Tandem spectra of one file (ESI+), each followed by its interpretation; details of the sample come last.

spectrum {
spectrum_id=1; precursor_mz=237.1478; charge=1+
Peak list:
MZ 81.0699, y 164, ann C6H9+
MZ 83.0490, y 179
MZ 93.0699, y 143, ann C7H9+
MZ 95.0854, y 224, ann C7H11+
MZ 121.0646, y 181, ann C8H9O+
MZ 121.1009, y 238, ann C9H13+
MZ 135.0804, y 196, ann C9H11O+
MZ 149.0957, y 134, ann C10H13O+ (loss of C4H8O2)
MZ 151.1118, y 177
MZ 159.1168, y 141, ann C12H15+ (loss of C2H6O3)
MZ 163.1120, y 232, ann C11H15O+ (loss of C3H6O2)
MZ 173.1326, y 244, ann C13H17+ (loss of CH2O2 + H2O)
MZ 177.1273, y 271, ann C12H17O+ (loss of C2H4O2)
MZ 183.1167, y 140, ann C14H15+ (loss of 3 H2O)
MZ 191.1429, y 228, ann C13H19O+ (loss of CH2O2)
MZ 201.1275, y 290, ann C14H17O+ (loss of 2 H2O)
MZ 219.1373, y 685, ann C14H19O2+ (loss of H2O)
MZ 237.1476, y 999, ann C14H21O3+ (precursor)
}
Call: Level 3: related to the [M+H]+ ion of parthenolide, C=C1C(=O)OC2C1CCC(C)=CCCC1(C)OC21, with -C (-12.0000 Da). So [M+H]+ of C14H20O3. The link is tentative. Retention 12.0 min.

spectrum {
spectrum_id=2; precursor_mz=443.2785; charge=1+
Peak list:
MZ 81.0697, y 153, ann C6H9+
MZ 95.0854, y 169, ann C7H11+
MZ 107.0854, y 178, ann C8H11+
MZ 109.1011, y 192, ann C8H13+
MZ 121.1011, y 168, ann C9H13+
MZ 133.1012, y 163, ann C10H13+
MZ 147.1171, y 142, ann C11H15+
MZ 159.1158, y 153, ann C12H15+
MZ 173.0954, y 139, ann C12H13O+
MZ 213.1259, y 156
MZ 285.1850, y 197, ann C19H25O2+
MZ 345.2052, y 731, ann C21H29O4+ (loss of C6H10O)
MZ 379.2635, y 176, ann C26H35O2+ (loss of CH2O2 + H2O)
MZ 389.2454, y 140
MZ 407.2564, y 385, ann C27H35O3+ (loss of 2 H2O)
MZ 425.1673, y 385
MZ 425.2675, y 733, ann C27H37O4+ (loss of H2O)
MZ 443.2811, y 999, ann C27H39O5+ (precursor)
}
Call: The ion is C27H39O5+. Retention 12.0 min.

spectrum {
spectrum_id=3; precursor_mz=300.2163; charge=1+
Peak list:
MZ 60.0810, y 141, ann C3H10N+
MZ 69.0698, y 67, ann C5H9+
MZ 85.0283, y 883, ann C4H5O2+
MZ 111.1167, y 132, ann C8H15+
MZ 139.1116, y 267, ann C9H15O+
MZ 171.0650, y 60, ann C8H11O4+
MZ 241.1429, y 350, ann C13H21O4+ (loss of C3H9N)
MZ 282.2294, y 109
MZ 300.2152, y 999, ann C16H30NO4+ (precursor)
}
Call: Level 3: CAR 9:1 | C16H29NO4 | [M+H]+. Retention 11.9 min.

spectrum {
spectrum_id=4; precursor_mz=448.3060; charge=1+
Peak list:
MZ 76.0393, y 271, ann C2H6NO2+
MZ 81.0700, y 160, ann C6H9+
MZ 88.0392, y 154, ann C3H6NO2+
MZ 95.0854, y 192, ann C7H11+
MZ 122.0269, y 265
MZ 130.0499, y 343, ann C5H8NO3+
MZ 133.1011, y 157, ann C10H13+
MZ 146.0443, y 230, ann C5H8NO4+
MZ 158.0808, y 274, ann C7H12NO3+
MZ 159.1164, y 176, ann C12H15+
MZ 164.0368, y 161
MZ 224.1285, y 211, ann C12H18NO3+
MZ 267.1736, y 182
MZ 291.1942, y 197, ann C18H27O3+
MZ 319.2418, y 254, ann C24H31+
MZ 337.2516, y 835, ann C24H33O+
MZ 412.2851, y 999, ann C26H38NO3+ (loss of 2 H2O)
MZ 430.2932, y 650, ann C26H40NO4+ (loss of H2O)
}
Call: The ion is C26H42NO5+. Likely class: Steroids and steroid derivatives. Retention 11.8 min.

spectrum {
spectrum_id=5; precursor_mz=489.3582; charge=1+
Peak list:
MZ 81.0698, y 501, ann C6H9+
MZ 95.0854, y 539, ann C7H11+
MZ 107.0854, y 638, ann C8H11+
MZ 109.1010, y 768, ann C8H13+
MZ 121.1011, y 794, ann C9H13+
MZ 125.0960, y 608, ann C8H13O+
MZ 127.1115, y 999, ann C8H15O+
MZ 135.1165, y 516, ann C10H15+
MZ 137.0961, y 727, ann C9H13O+
MZ 145.1010, y 497, ann C11H13+
MZ 147.1167, y 599, ann C11H15+
MZ 155.1064, y 700, ann C9H15O2+
MZ 270.1567, y 564
MZ 271.1592, y 608
MZ 316.1618, y 729
MZ 317.1646, y 997
MZ 453.3396, y 694
MZ 471.3502, y 856
}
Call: The ion is C30H49O5+. Likely class: Prenol lipids. Retention 11.7 min.

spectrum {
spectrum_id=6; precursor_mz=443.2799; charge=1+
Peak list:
MZ 81.0697, y 73, ann C6H9+
MZ 95.0854, y 68, ann C7H11+
MZ 107.0853, y 87, ann C8H11+
MZ 109.1011, y 82, ann C8H13+
MZ 147.1166, y 81, ann C11H15+
MZ 159.0804, y 71, ann C11H11O+
MZ 241.1584, y 71, ann C17H21O+
MZ 253.1581, y 84, ann C18H21O+
MZ 255.1745, y 105, ann C18H23O+
MZ 281.1894, y 150, ann C20H25O+
MZ 299.1629, y 77, ann C19H23O3+
MZ 351.2683, y 86, ann C25H35O+ (loss of C2H4O4)
MZ 361.2522, y 204, ann C26H33O+ (loss of CH6O4)
MZ 379.2623, y 809, ann C26H35O2+ (loss of CH2O2 + H2O)
MZ 397.2726, y 543, ann C26H37O3+ (loss of CH2O2)
MZ 407.2563, y 140, ann C27H35O3+ (loss of 2 H2O)
MZ 425.2674, y 999, ann C27H37O4+ (loss of H2O)
MZ 443.2787, y 416, ann C27H39O5+ (precursor)
}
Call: The ion is C27H39O5+. Likely class: Steroids and steroid derivatives. Retention 11.8 min.

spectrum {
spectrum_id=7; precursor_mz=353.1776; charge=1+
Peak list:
MZ 81.0699, y 82, ann C6H9+
MZ 93.0697, y 46, ann C7H9+
MZ 95.0854, y 50, ann C7H11+
MZ 107.0855, y 64, ann C8H11+
MZ 109.1011, y 52, ann C8H13+
MZ 121.1009, y 62, ann C9H13+
MZ 135.1167, y 74, ann C10H15+
MZ 145.1010, y 127, ann C11H13+
MZ 147.1167, y 170, ann C11H15+
MZ 157.1011, y 55, ann C12H13+
MZ 159.1167, y 158, ann C12H15+
MZ 161.1324, y 81, ann C12H17+
MZ 173.1324, y 120, ann C13H17+
MZ 199.1481, y 61, ann C15H19+
MZ 211.1480, y 43, ann C16H19+
MZ 255.2102, y 999, ann C19H27+ (loss of H2O4S)
MZ 335.2369, y 75
MZ 353.1791, y 173, ann C19H29O4S+ (precursor)
}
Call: The ion is C19H29O4S+. Likely class: Steroids and steroid derivatives. Retention 11.9 min.

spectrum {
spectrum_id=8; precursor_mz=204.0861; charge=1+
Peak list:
MZ 61.0286, y 42, ann C2H5O2+
MZ 84.0443, y 315, ann C4H6NO+
MZ 98.0600, y 44, ann C5H8NO+
MZ 126.0548, y 999, ann C6H8NO2+ (loss of C2H6O3)
MZ 138.0548, y 643, ann C7H8NO2+ (loss of CH6O3)
MZ 144.0654, y 172, ann C6H10NO3+ (loss of C2H4O2)
MZ 168.0653, y 132, ann C8H10NO3+ (loss of 2 H2O)
MZ 186.0761, y 68, ann C8H12NO4+ (loss of H2O)
MZ 204.0870, y 160, ann C8H14NO5+ (precursor)
}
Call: The ion is C8H14NO5+. Likely class: Organooxygen compounds. Retention 11.7 min.

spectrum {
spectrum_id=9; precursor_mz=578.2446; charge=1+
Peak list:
MZ 109.1011, y 42, ann C8H13+
MZ 126.0218, y 999, ann C2H8NO3S+
MZ 159.1169, y 65, ann C12H15+
MZ 208.0637, y 105, ann C7H14NO4S+
MZ 209.1328, y 48, ann C16H17+
MZ 227.1429, y 66, ann C16H19O+
MZ 319.2421, y 119, ann C24H31+
MZ 337.2515, y 319, ann C24H33O+
MZ 355.2611, y 55
MZ 462.2661, y 259
MZ 480.2726, y 61
MZ 578.2504, y 56, ann C26H44NO9S2+ (precursor)
}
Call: The ion is C26H44NO9S2+. Likely class: Steroids and steroid derivatives. Retention 11.6 min.

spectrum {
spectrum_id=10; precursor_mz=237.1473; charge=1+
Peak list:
MZ 57.0701, y 168, ann C4H9+
MZ 71.0491, y 175, ann C4H7O+
MZ 81.0699, y 173, ann C6H9+
MZ 83.0491, y 200, ann C5H7O+
MZ 95.0854, y 159, ann C7H11+
MZ 107.0856, y 220, ann C8H11+
MZ 121.0645, y 190, ann C8H9O+
MZ 121.1012, y 264, ann C9H13+
MZ 131.0854, y 150, ann C10H11+
MZ 135.0806, y 286, ann C9H11O+
MZ 137.0961, y 765, ann C9H13O+
MZ 163.1112, y 155, ann C11H15O+ (loss of C3H6O2)
MZ 173.1324, y 169, ann C13H17+ (loss of CH2O2 + H2O)
MZ 177.1272, y 235, ann C12H17O+ (loss of C2H4O2)
MZ 191.1430, y 301, ann C13H19O+ (loss of CH2O2)
MZ 201.1273, y 258, ann C14H17O+ (loss of 2 H2O)
MZ 219.1376, y 740, ann C14H19O2+ (loss of H2O)
MZ 237.1469, y 999, ann C14H21O3+ (precursor)
}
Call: The ion is C14H21O3+. Retention 11.8 min.

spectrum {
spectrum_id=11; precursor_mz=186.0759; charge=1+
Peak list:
MZ 96.0441, y 51, ann C5H6NO+ (loss of C3H6O3)
MZ 98.0599, y 84, ann C5H8NO+ (loss of C3H4O3)
MZ 126.0548, y 307, ann C6H8NO2+ (loss of C2H4O2)
MZ 127.0388, y 56, ann C6H7O3+ (loss of C2H5NO)
MZ 138.0548, y 999, ann C7H8NO2+ (loss of CH4O2)
MZ 144.0654, y 427, ann C6H10NO3+ (loss of C2H2O)
MZ 168.0654, y 261, ann C8H10NO3+ (loss of H2O)
MZ 186.0758, y 398, ann C8H12NO4+ (precursor)
}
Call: The ion is C8H12NO4+. Likely class: Organooxygen compounds. Retention 11.6 min.

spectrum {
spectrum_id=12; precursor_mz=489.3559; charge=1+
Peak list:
MZ 95.0855, y 397, ann C7H11+
MZ 107.0854, y 525, ann C8H11+
MZ 109.1011, y 855, ann C8H13+
MZ 119.0853, y 439, ann C9H11+
MZ 121.1011, y 531, ann C9H13+
MZ 125.0961, y 534, ann C8H13O+
MZ 127.1117, y 999, ann C8H15O+
MZ 133.1010, y 451, ann C10H13+
MZ 137.0960, y 529, ann C9H13O+
MZ 145.1010, y 416, ann C11H13+
MZ 147.1166, y 496, ann C11H15+
MZ 149.0961, y 399, ann C10H13O+
MZ 155.1064, y 509, ann C9H15O2+
MZ 159.1167, y 451, ann C12H15+
MZ 313.2154, y 572, ann C21H29O2+
MZ 453.3432, y 475
MZ 471.3532, y 527
MZ 489.3532, y 400, ann C30H49O5+ (precursor)
}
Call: The ion is C30H49O5+. Retention 11.9 min.

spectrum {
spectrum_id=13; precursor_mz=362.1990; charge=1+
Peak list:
MZ 81.0698, y 255, ann C6H9+
MZ 83.0855, y 79, ann C6H11+
MZ 94.0321, y 90, ann C2H8NOS+
MZ 95.0854, y 247, ann C7H11+
MZ 109.1011, y 122, ann C8H13+
MZ 121.1010, y 87, ann C9H13+
MZ 122.0269, y 999, ann C3H8NO2S+
MZ 123.0802, y 595, ann C8H11O+
MZ 141.0909, y 746, ann C8H13O2+
MZ 149.0959, y 87, ann C10H13O+
MZ 163.1481, y 211, ann C12H19+
MZ 167.1063, y 101, ann C10H15O2+
MZ 187.1476, y 193, ann C14H19+
MZ 205.1588, y 183, ann C14H21O+
MZ 223.1690, y 541, ann C14H23O2+
MZ 241.1794, y 88, ann C14H25O3+
MZ 344.1893, y 273, ann C17H30NO4S+ (loss of H2O)
MZ 362.1999, y 312, ann C17H32NO5S+ (precursor)
}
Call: Best ion formula, uncertain: C17H32NO5S+. Retention 11.8 min.

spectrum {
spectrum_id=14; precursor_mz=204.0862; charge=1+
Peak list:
MZ 84.0443, y 289, ann C4H6NO+
MZ 96.0442, y 43, ann C5H6NO+
MZ 98.0600, y 64, ann C5H8NO+
MZ 126.0548, y 999, ann C6H8NO2+ (loss of C2H6O3)
MZ 138.0548, y 789, ann C7H8NO2+ (loss of CH6O3)
MZ 144.0654, y 241, ann C6H10NO3+ (loss of C2H4O2)
MZ 168.0653, y 178, ann C8H10NO3+ (loss of 2 H2O)
MZ 186.0759, y 109, ann C8H12NO4+ (loss of H2O)
MZ 204.0870, y 170, ann C8H14NO5+ (precursor)
}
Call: The ion is C8H14NO5+. Likely class: Organooxygen compounds. Retention 11.9 min.

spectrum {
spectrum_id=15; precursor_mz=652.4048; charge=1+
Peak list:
MZ 84.0443, y 56, ann C4H6NO+
MZ 126.0548, y 543, ann C6H8NO2+
MZ 138.0550, y 121, ann C7H8NO2+
MZ 168.0654, y 92, ann C8H10NO3+
MZ 186.0760, y 97, ann C8H12NO4+
MZ 204.0864, y 999, ann C8H14NO5+
MZ 222.0969, y 95, ann C8H16NO6+
}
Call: The ion is C35H58NO10+. Likely class: Steroids and steroid derivatives. Retention 12.0 min.

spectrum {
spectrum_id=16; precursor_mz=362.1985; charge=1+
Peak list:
MZ 69.0699, y 63, ann C5H9+
MZ 71.0491, y 206, ann C4H7O+
MZ 88.0391, y 41, ann C3H6NO2+
MZ 99.0439, y 999, ann C5H7O2+
MZ 117.0544, y 652, ann C5H9O3+
MZ 122.0268, y 397, ann C3H8NO2S+
MZ 163.1478, y 78, ann C12H19+
MZ 187.1478, y 41, ann C14H19+
MZ 205.1584, y 79, ann C14H21O+
MZ 223.1689, y 178, ann C14H23O2+
MZ 362.1986, y 58, ann C17H32NO5S+ (precursor)
}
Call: Likely formula C17H31NO5S ([M+H]+, ion C17H32NO5S+). Retention 11.7 min.

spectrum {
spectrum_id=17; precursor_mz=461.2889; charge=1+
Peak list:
MZ 95.0854, y 181, ann C7H11+
MZ 109.1010, y 81, ann C8H13+
MZ 113.0960, y 153, ann C7H13O+
MZ 141.0907, y 180, ann C8H13O2+
MZ 157.0973, y 99
MZ 159.1014, y 173, ann C8H15O3+
MZ 239.1795, y 92, ann C18H23+
MZ 257.1896, y 235, ann C18H25O+
MZ 281.1901, y 95, ann C20H25O+
MZ 285.1843, y 87, ann C19H25O2+
MZ 303.1951, y 94, ann C19H27O3+
MZ 351.2676, y 79, ann C25H35O+
MZ 361.2517, y 172, ann C26H33O+
MZ 379.2625, y 689, ann C26H35O2+ (loss of CH6O4)
MZ 397.2732, y 601, ann C26H37O3+ (loss of CH2O2 + H2O)
MZ 407.2575, y 125, ann C27H35O3+ (loss of 3 H2O)
MZ 425.2678, y 999, ann C27H37O4+ (loss of 2 H2O)
MZ 443.2784, y 338, ann C27H39O5+ (loss of H2O)
}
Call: The ion is C27H41O6+. Retention 11.8 min.

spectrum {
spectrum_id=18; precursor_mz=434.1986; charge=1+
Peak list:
MZ 81.0698, y 73, ann C6H9+
MZ 95.0854, y 43, ann C7H11+
MZ 107.0854, y 89, ann C8H11+
MZ 122.0268, y 322, ann C3H8NO2S+
MZ 130.0498, y 86, ann C5H8NO3+
MZ 133.0646, y 125, ann C9H9O+
MZ 157.0646, y 248, ann C11H9O+
MZ 159.0802, y 322, ann C11H11O+
MZ 164.0374, y 255, ann C5H10NO3S+
MZ 253.1581, y 999, ann C18H21O+
MZ 271.1688, y 249, ann C18H23O2+
}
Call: Likely formula C23H31NO5S ([M+H]+, ion C23H32NO5S+). Likely class: Steroids and steroid derivatives. Retention 11.5 min.

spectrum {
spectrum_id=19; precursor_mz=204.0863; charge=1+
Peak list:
MZ 84.0443, y 313, ann C4H6NO+
MZ 98.0599, y 48, ann C5H8NO+
MZ 126.0548, y 999, ann C6H8NO2+ (loss of C2H6O3)
MZ 138.0549, y 704, ann C7H8NO2+ (loss of CH6O3)
MZ 144.0654, y 198, ann C6H10NO3+ (loss of C2H4O2)
MZ 168.0654, y 164, ann C8H10NO3+ (loss of 2 H2O)
MZ 186.0760, y 87, ann C8H12NO4+ (loss of H2O)
MZ 204.0867, y 162, ann C8H14NO5+ (precursor)
}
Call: The ion is C8H14NO5+. Likely class: Organooxygen compounds. Retention 11.5 min.

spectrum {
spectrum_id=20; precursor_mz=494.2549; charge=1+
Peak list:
MZ 126.0218, y 999, ann C2H8NO3S+
MZ 130.0498, y 53
MZ 147.0804, y 44, ann C10H11O+
MZ 173.0960, y 42, ann C12H13O+
MZ 208.0636, y 41, ann C7H14NO4S+
MZ 307.2044, y 61
MZ 333.2202, y 85, ann C24H29O+
MZ 351.2307, y 132, ann C24H31O2+
MZ 369.2415, y 72, ann C24H33O3+
MZ 396.3296, y 81
MZ 414.3416, y 49
MZ 476.2473, y 87, ann C26H38NO5S+ (loss of H2O)
}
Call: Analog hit: taurohyocholic acid | CC(CCC(=O)NCCS(=O)(=O)O)C1CCC2C3C(O)C(O)C4CC(O)CCC4(C)C3CCC12C | [M+H-2H2O]+ | delta +13.9793 | +O -H2. Ion formula C26H40NO6S+. The scaffold is a hypothesis. Retention 11.7 min.

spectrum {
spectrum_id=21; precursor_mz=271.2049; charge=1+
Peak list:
MZ 81.0698, y 56, ann C6H9+
MZ 95.0854, y 47, ann C7H11+
MZ 107.0854, y 64, ann C8H11+
MZ 121.1009, y 57, ann C9H13+
MZ 133.1009, y 53, ann C10H13+
MZ 143.0854, y 49, ann C11H11+
MZ 145.1011, y 75, ann C11H13+
MZ 147.1167, y 69, ann C11H15+
MZ 157.1010, y 132, ann C12H13+
MZ 159.1167, y 171, ann C12H15+
MZ 171.1165, y 92, ann C13H15+
MZ 191.1065, y 53
MZ 197.1324, y 90, ann C15H17+ (loss of C4H10O)
MZ 199.1481, y 65, ann C15H19+ (loss of C4H8O)
MZ 211.1482, y 58, ann C16H19+ (loss of C3H8O)
MZ 253.1594, y 53
MZ 253.1946, y 813, ann C19H25+ (loss of H2O)
MZ 271.2050, y 999, ann C19H27O+ (precursor)
}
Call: The ion is C19H27O+. Likely class: Steroids and steroid derivatives. Retention 11.7 min.

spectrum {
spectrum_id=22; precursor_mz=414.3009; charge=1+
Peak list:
MZ 76.0392, y 307, ann C2H6NO2+
MZ 81.0698, y 112, ann C6H9+
MZ 107.0854, y 60, ann C8H11+
MZ 121.1011, y 64, ann C9H13+
MZ 135.1166, y 107, ann C10H15+
MZ 147.1167, y 82, ann C11H15+
MZ 149.1323, y 86, ann C11H17+
MZ 158.0811, y 175, ann C7H12NO3+
MZ 161.1323, y 149, ann C12H17+
MZ 175.1480, y 134, ann C13H19+
MZ 177.1272, y 62, ann C12H17O+
MZ 201.1635, y 132, ann C15H21+
MZ 215.1788, y 118, ann C16H23+
MZ 238.1433, y 63, ann C13H20NO3+
MZ 316.2628, y 206
MZ 321.2568, y 266, ann C24H33+ (loss of C2H7NO3)
MZ 339.2676, y 405, ann C24H35O+ (loss of C2H5NO2)
MZ 414.2970, y 999, ann C26H40NO3+ (precursor)
}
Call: Glycoursodeoxycholic acid, C26H43NO5, [M+H-2H2O]+, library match (level 2). SMILES C(CC(C)C1CCC2C3C(O)CC4CC(O)CCC4(C)C3CCC12C)C(=O)NCC(=O)O Stereochemistry is not determined. (Steroids and steroid derivatives). Retention 11.9 min.

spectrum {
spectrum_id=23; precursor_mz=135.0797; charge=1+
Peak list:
MZ 55.0181, y 52, ann C3H3O+ (loss of C6H8)
MZ 67.0543, y 38, ann C5H7+ (loss of C4H4O)
MZ 69.0700, y 24, ann C5H9+ (loss of C4H2O)
MZ 79.0542, y 210, ann C6H7+ (loss of C3H4O)
MZ 81.0700, y 34, ann C6H9+ (loss of C3H2O)
MZ 91.0541, y 120, ann C7H7+ (loss of C2H4O)
MZ 93.0698, y 338, ann C7H9+ (loss of C2H2O)
MZ 95.0491, y 34, ann C6H7O+ (loss of C3H4)
MZ 105.0701, y 52, ann C8H9+ (loss of CH2O)
MZ 107.0489, y 75, ann C7H7O+ (loss of C2H4)
MZ 107.0854, y 475, ann C8H11+ (loss of CO)
MZ 109.0645, y 24, ann C7H9O+ (loss of C2H2)
MZ 115.0540, y 47
MZ 117.0697, y 101, ann C9H9+ (loss of H2O)
MZ 135.0804, y 999, ann C9H11O+ (precursor)
}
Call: The ion is C9H11O+. Retention 11.5 min.

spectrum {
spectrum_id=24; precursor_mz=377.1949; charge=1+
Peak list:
MZ 81.0697, y 36, ann C6H9+
MZ 107.0853, y 33, ann C8H11+
MZ 121.0647, y 47, ann C8H9O+
MZ 145.1012, y 40, ann C11H13+
MZ 163.1115, y 344, ann C11H15O+
MZ 169.1013, y 36, ann C13H13+
MZ 209.1326, y 31, ann C16H17+
MZ 251.1791, y 34, ann C19H23+
MZ 265.1591, y 40, ann C19H21O+
MZ 267.1737, y 78, ann C19H23O+
MZ 279.2101, y 166
MZ 284.1764, y 41, ann C19H24O2+•
MZ 295.1697, y 74, ann C20H23O2+ (loss of CH6O4)
MZ 313.1795, y 110, ann C20H25O3+ (loss of CH2O2 + H2O)
MZ 323.1648, y 28, ann C21H23O3+ (loss of 3 H2O)
MZ 341.1736, y 57, ann C21H25O4+ (loss of 2 H2O)
MZ 359.1847, y 113, ann C21H27O5+ (loss of H2O)
MZ 377.1952, y 999, ann C21H29O6+ (precursor)
}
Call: The ion is C21H29O6+. Retention 12.0 min.

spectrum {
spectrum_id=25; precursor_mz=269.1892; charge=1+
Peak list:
MZ 81.0698, y 75, ann C6H9+
MZ 95.0853, y 74, ann C7H11+
MZ 97.0646, y 99, ann C6H9O+
MZ 107.0855, y 86, ann C8H11+
MZ 145.1010, y 51, ann C11H13+
MZ 147.1166, y 50, ann C11H15+
MZ 157.1009, y 46, ann C12H13+
MZ 159.1167, y 300, ann C12H15+
MZ 173.0958, y 61, ann C12H13O+ (loss of C7H12)
MZ 173.1321, y 106, ann C13H17+ (loss of C6H8O)
MZ 187.1114, y 65, ann C13H15O+ (loss of C6H10)
MZ 189.0907, y 88
MZ 195.1168, y 54, ann C15H15+ (loss of C4H10O)
MZ 211.1480, y 68, ann C16H19+ (loss of C3H6O)
MZ 213.1272, y 43, ann C15H17O+ (loss of C4H8)
MZ 225.1633, y 98, ann C17H21+ (loss of C2H4O)
MZ 251.1791, y 304, ann C19H23+ (loss of H2O)
MZ 269.1895, y 999, ann C19H25O+ (precursor)
}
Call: The ion is C19H25O+. Likely class: Steroids and steroid derivatives. Retention 11.5 min.

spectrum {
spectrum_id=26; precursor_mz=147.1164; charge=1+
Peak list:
MZ 55.0545, y 24, ann C4H7+ (loss of C7H8)
MZ 67.0543, y 23, ann C5H7+ (loss of C6H8)
MZ 69.0700, y 19, ann C5H9+ (loss of C6H6)
MZ 79.0543, y 20, ann C6H7+ (loss of C5H8)
MZ 81.0697, y 17, ann C6H9+ (loss of C5H6)
MZ 84.0807, y 23
MZ 91.0541, y 170, ann C7H7+ (loss of C4H8)
MZ 93.0697, y 17, ann C7H9+ (loss of C4H6)
MZ 105.0698, y 348, ann C8H9+ (loss of C3H6)
MZ 117.0697, y 25, ann C9H9+ (loss of C2H6)
MZ 119.0854, y 336, ann C9H11+ (loss of C2H4)
MZ 123.9640, y 64
MZ 124.0147, y 109
MZ 129.0696, y 29
MZ 142.0253, y 15
MZ 145.1010, y 20
MZ 147.1167, y 999, ann C11H15+ (precursor)
}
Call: The ion is C11H15+. Retention 11.6 min.

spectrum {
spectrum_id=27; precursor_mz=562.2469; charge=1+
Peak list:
MZ 85.0647, y 87, ann C5H9O+
MZ 126.0218, y 999, ann C2H8NO3S+
MZ 135.1165, y 54, ann C10H15+
MZ 147.1165, y 50, ann C11H15+
MZ 149.1324, y 45, ann C11H17+
MZ 161.1322, y 83, ann C12H17+
MZ 175.1481, y 81, ann C13H19+
MZ 201.1635, y 98, ann C15H21+
MZ 208.0633, y 126, ann C7H14NO4S+
MZ 215.1792, y 73, ann C16H23+
MZ 321.2564, y 124, ann C24H33+
MZ 339.2668, y 205, ann C24H35O+
MZ 464.2819, y 517, ann C26H42NO4S+ (loss of H2O4S)
}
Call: Level 4: C26H44NO8S2+. Retention 11.9 min.

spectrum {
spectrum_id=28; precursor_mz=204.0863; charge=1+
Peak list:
MZ 84.0443, y 181, ann C4H6NO+
MZ 98.0599, y 75, ann C5H8NO+
MZ 126.0548, y 769, ann C6H8NO2+ (loss of C2H6O3)
MZ 138.0548, y 999, ann C7H8NO2+ (loss of CH6O3)
MZ 144.0654, y 316, ann C6H10NO3+ (loss of C2H4O2)
MZ 168.0654, y 225, ann C8H10NO3+ (loss of 2 H2O)
MZ 186.0758, y 128, ann C8H12NO4+ (loss of H2O)
MZ 204.0870, y 157, ann C8H14NO5+ (precursor)
}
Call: The ion is C8H14NO5+. Likely class: Organooxygen compounds. Retention 11.6 min.

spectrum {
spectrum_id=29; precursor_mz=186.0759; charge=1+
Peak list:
MZ 96.0441, y 53, ann C5H6NO+ (loss of C3H6O3)
MZ 98.0600, y 100, ann C5H8NO+ (loss of C3H4O3)
MZ 109.0284, y 41, ann C6H5O2+ (loss of C2H7NO2)
MZ 126.0549, y 358, ann C6H8NO2+ (loss of C2H4O2)
MZ 127.0387, y 62, ann C6H7O3+ (loss of C2H5NO)
MZ 138.0549, y 999, ann C7H8NO2+ (loss of CH4O2)
MZ 144.0654, y 462, ann C6H10NO3+ (loss of C2H2O)
MZ 168.0654, y 266, ann C8H10NO3+ (loss of H2O)
MZ 186.0758, y 432, ann C8H12NO4+ (precursor)
}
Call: The ion is C8H12NO4+. Likely class: Organooxygen compounds. Retention 11.9 min.

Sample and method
Organism: Homo sapiens
Run details: method: LC-MS/MS positive, data-dependent MS2 setting IE2; material: meconium
Study: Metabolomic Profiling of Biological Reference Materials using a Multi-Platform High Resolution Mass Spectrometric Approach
Keywords: Metabolomics, Biofluid
Repository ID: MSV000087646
